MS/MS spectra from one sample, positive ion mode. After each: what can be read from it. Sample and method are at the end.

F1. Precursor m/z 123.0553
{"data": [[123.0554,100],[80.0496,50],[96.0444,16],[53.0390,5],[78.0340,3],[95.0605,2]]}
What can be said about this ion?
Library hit: Nicotinamide; C6H6N2O; [M+H]+; NC(=O)c1cccnc1. Belongs to Pyridines and derivatives. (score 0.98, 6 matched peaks). Observed at 7.2 min. Energy setting: 53.

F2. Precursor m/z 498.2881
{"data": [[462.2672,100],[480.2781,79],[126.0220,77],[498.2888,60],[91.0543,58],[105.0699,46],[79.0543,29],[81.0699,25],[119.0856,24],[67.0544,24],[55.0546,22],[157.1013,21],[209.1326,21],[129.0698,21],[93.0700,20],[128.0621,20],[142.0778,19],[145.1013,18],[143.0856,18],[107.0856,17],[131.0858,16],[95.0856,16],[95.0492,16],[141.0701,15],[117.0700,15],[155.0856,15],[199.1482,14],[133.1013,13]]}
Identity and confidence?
The ion is C26H44NO6S+. Likely class: Steroids and steroid derivatives. Confidence 1.00. Observed at 7.1 min. Energy setting: 53.

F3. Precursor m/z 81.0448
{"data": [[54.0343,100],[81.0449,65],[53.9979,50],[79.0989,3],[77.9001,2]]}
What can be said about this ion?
The ion is C4H5N2+. Possibly formed in the source. Confidence 0.97. Observed at 6.9 min. Energy setting: 53.

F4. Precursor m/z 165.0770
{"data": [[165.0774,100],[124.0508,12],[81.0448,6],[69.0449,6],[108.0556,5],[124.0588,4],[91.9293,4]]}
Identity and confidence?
The ion is C7H9N4O+. Confidence 1.00. Observed at 6.9 min. Energy setting: 53.

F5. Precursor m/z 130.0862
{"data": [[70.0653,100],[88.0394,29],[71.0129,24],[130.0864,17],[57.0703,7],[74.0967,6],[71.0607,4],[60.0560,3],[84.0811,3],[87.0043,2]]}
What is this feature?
C6H12NO2+; most likely C6H11NO2 as [M+H]+. No structure assigned. Confidence 0.97. Observed at 6.2 min. Energy setting: 53.
Structure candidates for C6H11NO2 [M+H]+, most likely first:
  3-iminohexanoic acid, CCCC(=N)CC(=O)O (0.05)
  O=C(O)CC1CCCN1 (0.05)
  not listed (0.90)

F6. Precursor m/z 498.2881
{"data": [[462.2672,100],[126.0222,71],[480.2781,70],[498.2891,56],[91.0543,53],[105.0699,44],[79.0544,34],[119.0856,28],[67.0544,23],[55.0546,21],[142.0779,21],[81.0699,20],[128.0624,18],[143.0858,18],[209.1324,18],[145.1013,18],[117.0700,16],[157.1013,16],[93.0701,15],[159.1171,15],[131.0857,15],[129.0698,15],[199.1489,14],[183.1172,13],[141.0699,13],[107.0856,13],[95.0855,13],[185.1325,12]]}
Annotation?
The ion is C26H44NO6S+. Likely class: Steroids and steroid derivatives. Confidence 1.00. Observed at 6.7 min. Energy setting: 53.

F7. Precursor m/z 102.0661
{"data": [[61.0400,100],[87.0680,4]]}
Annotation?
The ion is C3H8N3O+. Confidence 1.00. Observed at 6.8 min. Energy setting: 53.

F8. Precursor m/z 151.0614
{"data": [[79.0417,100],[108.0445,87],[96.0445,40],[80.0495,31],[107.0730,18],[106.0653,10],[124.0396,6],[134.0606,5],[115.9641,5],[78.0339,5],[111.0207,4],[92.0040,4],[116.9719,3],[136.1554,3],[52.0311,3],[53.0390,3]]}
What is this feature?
C6H7N4O+; most likely C6H6N4O as [M+H]+. No structure assigned. Confidence 0.84. Observed at 7.3 min. Energy setting: 53.
Structure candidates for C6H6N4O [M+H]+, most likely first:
  [N-]=[N+]=NC(O)c1ccccn1 (in silico) (0.14)
  azido(pyridin-3-yl)methanol, [N-]=[N+]=NC(O)c1cccnc1 (0.13)
  not listed (0.73)

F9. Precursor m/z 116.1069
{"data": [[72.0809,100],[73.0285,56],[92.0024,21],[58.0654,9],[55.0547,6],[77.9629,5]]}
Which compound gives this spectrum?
The ion is C6H14NO+. Confidence 0.99. Observed at 7.0 min. Energy setting: 53.

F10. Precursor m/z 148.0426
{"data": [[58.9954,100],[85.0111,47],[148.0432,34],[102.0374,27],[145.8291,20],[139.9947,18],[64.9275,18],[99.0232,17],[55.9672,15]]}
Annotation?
The ion is C5H10NO2S+. Confidence 0.98. Observed at 6.7 min. Energy setting: 53.

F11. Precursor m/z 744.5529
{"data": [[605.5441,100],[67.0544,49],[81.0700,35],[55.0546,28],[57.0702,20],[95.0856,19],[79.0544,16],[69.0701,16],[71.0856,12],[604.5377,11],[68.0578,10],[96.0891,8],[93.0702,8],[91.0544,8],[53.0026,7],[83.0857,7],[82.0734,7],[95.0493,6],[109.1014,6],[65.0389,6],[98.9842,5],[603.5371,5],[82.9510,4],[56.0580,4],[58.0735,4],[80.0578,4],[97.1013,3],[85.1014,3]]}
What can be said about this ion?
The ion is C41H79NO8P+. Likely class: Glycerophospholipids. Confidence 0.92. Observed at 6.8 min. Energy setting: 53.

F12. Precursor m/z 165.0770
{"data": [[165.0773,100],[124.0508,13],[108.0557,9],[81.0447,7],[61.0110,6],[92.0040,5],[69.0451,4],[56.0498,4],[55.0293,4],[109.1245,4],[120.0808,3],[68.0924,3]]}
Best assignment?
The ion is C7H9N4O+. Confidence 1.00. Observed at 6.4 min. Energy setting: 53.

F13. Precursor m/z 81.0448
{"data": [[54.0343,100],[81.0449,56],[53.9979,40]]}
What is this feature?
C4H5N2+; most likely C4H4N2 as [M+H]+. No structure assigned. Confidence 0.95. Observed at 6.5 min. Energy setting: 53.
Structure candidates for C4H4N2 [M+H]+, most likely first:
  Pyrimidine, c1cncnc1 (0.20)
  Pyrazine, c1cnccn1 (0.14)
  Pyridazine, c1ccnnc1 (0.07)
  not listed (0.59)

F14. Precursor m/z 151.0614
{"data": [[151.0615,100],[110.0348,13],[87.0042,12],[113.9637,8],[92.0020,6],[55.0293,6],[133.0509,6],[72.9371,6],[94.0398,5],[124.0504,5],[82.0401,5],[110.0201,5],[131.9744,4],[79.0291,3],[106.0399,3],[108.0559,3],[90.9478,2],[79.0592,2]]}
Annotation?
The ion is C6H7N4O+. Confidence 1.00. Observed at 7.1 min. Energy setting: 53.

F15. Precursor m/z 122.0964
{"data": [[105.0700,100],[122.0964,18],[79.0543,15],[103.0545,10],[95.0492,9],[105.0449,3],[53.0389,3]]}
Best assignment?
Formula only (level 4): ion C8H12N+; adduct uncertain. Observed at 6.4 min. Energy setting: 53.

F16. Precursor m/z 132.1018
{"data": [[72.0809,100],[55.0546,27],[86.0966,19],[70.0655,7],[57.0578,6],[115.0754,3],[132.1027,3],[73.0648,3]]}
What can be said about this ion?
C6H14NO2+; most likely C6H13NO2 as [M+H]+. No structure assigned. Likely class: Carboxylic acids and derivatives. Confidence 0.98. Observed at 6.3 min. Energy setting: 53.
Structure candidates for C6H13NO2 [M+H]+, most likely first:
  Valine methyl ester, COC(=O)C(N)C(C)C (0.46)
  beta-Homovaline, CC(C)C(N)CC(=O)O (0.04)
  not listed (0.50)

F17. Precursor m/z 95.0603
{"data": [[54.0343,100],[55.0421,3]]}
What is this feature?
The ion is C5H7N2+. Confidence 1.00. Observed at 6.9 min. Energy setting: 53.

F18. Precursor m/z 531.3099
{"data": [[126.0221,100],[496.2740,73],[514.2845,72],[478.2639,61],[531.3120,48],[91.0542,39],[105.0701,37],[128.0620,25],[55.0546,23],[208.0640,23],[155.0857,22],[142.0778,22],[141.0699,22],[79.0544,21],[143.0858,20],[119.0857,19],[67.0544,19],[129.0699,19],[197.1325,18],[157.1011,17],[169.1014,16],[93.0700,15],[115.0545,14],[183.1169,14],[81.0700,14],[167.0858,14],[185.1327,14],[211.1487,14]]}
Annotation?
C26H47N2O7S+; most likely C26H43NO7S as [M+NH4]+. No structure assigned. Likely class: Steroids and steroid derivatives. Confidence 0.88. Observed at 7.1 min. Energy setting: 53.
Structure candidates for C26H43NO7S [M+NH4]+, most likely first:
  7-oxo-taurodeoxycholate, CC(CCC(=O)NCCS(=O)(=O)O)C1CCC2C3C(=O)CC4CC(O)CCC4(C)C3CC(O)C12C (0.17)
  CC(CCC(=O)NCCS(=O)(=O)O)C1CCC2C3C(=O)C(O)C4CC(O)CCC4(C)C3CCC12C (in silico) (0.09)
  not listed (0.74)

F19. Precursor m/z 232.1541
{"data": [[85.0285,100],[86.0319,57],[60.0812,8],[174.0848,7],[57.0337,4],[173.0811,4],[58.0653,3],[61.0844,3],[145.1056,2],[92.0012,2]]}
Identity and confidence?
[M+H]+ of CAR 4:0, C11H21NO4; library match, given at the level the spectrum supports. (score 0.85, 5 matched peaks). Observed at 7.0 min. Energy setting: 53.

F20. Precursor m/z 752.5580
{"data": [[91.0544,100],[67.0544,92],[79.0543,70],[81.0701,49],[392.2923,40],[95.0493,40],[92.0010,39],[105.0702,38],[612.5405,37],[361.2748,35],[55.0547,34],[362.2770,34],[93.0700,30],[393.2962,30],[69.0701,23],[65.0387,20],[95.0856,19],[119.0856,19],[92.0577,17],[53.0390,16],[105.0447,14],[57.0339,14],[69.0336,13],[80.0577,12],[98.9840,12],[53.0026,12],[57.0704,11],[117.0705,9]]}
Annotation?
The ion is C43H79NO7P+. Likely class: Glycerophospholipids. Confidence 0.97. Observed at 6.5 min. Energy setting: 53.

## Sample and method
Species: Mus musculus
MS platform: Thermo Q Exactive Orbitrap
Time: 4 h after injection
Treatment: vehicle (saline)
Material: duodenum intestinal content
Sample: treatment group: Vehicle; chromatography: HILIC; Merck SeQuant ZIC-HILIC (150 x 2.1 mm, 5 µm)
Dataset: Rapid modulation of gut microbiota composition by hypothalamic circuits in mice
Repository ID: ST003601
